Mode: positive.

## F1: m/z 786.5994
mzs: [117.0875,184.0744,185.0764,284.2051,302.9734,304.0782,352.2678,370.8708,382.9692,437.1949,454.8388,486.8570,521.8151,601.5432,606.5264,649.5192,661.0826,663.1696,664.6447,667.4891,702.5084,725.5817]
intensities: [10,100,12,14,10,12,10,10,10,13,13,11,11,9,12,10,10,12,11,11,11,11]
label: [null,null,null,null,null,null,null,null,null,null,null,null,null,null,"C41H68NO2+",null,null,null,null,null,"C38H73NO8P+ (C6H12 lost)","C43H82O6P+ (CH3NO2 lost)"]
ID: phosphatidylcholine; PC 36:2; C44H84NO8P; [M+H]+. Only the total of carbons and double bonds is known. Eluted at 8.3 min.

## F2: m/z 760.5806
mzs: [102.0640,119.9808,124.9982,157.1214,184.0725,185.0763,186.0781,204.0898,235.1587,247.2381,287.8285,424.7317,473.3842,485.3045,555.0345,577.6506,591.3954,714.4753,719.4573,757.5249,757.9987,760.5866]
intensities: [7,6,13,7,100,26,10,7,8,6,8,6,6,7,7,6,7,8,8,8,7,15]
label: [null,null,null,"C9H17O2+","C5H15NO4P+",null,null,null,null,null,null,null,null,null,null,null,null,null,null,null,null,"C42H83NO8P+ (precursor)"]
ID: Fragments are those of a phosphatidylcholine. Mass fits PC 34:1, C42H82NO8P, as [M+H]+. Eluted at 10.0 min.

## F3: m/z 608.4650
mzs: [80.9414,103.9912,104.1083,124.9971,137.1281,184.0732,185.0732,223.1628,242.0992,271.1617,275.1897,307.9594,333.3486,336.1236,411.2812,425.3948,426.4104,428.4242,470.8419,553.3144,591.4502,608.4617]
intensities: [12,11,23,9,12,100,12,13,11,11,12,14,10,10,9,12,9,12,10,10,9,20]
label: [null,null,null,null,null,"C5H15NO4P+",null,null,null,null,null,null,null,null,null,null,"C30H52N+","C30H54N+",null,null,null,"C32H67NO7P+ (precursor)"]
ID: Fragments are those of a lysophosphatidylcholine. Mass fits LPC 24:0, C32H66NO7P, as [M+H]+. Eluted at 8.3 min.

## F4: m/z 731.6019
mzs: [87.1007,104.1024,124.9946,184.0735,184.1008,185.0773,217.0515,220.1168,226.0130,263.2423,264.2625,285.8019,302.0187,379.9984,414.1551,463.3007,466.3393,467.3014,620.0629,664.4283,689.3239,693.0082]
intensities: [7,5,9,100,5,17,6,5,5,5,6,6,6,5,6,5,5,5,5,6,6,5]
label: [null,null,null,"C5H15NO4P+",null,null,null,null,null,null,null,null,null,null,null,null,null,null,null,null,null,null]
ID: Level 3: SM 36:1;O2 | C41H83N2O6P | [M+H]+. Eluted at 8.7 min.

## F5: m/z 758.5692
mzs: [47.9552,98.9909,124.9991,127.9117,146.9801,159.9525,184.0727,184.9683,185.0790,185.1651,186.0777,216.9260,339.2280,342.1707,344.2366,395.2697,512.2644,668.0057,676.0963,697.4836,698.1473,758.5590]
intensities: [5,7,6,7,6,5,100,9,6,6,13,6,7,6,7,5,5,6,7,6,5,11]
label: [null,null,"C2H6O4P+",null,null,null,"C5H15NO4P+",null,null,null,null,null,"C16H36O5P+","C20H24NO4+","C25H30N+","C23H40O3P+",null,null,null,null,null,null]
ID: [M+H]+ of PC 34:2, C42H80NO8P. Eluted at 7.9 min.

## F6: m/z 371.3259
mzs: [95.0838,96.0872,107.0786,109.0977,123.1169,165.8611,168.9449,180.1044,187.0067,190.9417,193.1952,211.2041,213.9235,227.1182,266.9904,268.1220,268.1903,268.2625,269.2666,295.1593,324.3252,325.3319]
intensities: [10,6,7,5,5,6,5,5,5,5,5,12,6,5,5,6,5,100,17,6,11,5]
label: [null,null,null,null,"C9H15+",null,null,null,null,null,"C14H25+",null,null,null,null,null,null,"C17H34NO+",null,null,null,null]
ID: Composition C21H43N2O3+; not identified further. Eluted at 6.1 min.

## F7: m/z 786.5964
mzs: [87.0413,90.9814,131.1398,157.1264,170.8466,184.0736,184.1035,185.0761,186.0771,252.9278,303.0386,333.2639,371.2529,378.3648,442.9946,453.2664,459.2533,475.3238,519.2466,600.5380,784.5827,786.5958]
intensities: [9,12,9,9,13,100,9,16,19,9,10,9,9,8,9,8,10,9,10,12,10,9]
label: [null,null,null,null,null,"C5H15NO4P+",null,null,null,null,null,"C18H37O5+",null,null,null,null,null,null,null,null,null,"C44H85NO8P+ (precursor)"]
ID: Level 3: PC 36:2 | C44H84NO8P | [M+H]+. Eluted at 8.7 min.

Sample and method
Acquired on: maXis
Sample metadata: run type: pooled QC; method: C18 reverse phase, ESI positive, maXis impact HD
Data set: GF vs. SPF Mouse Duodenum
Accession: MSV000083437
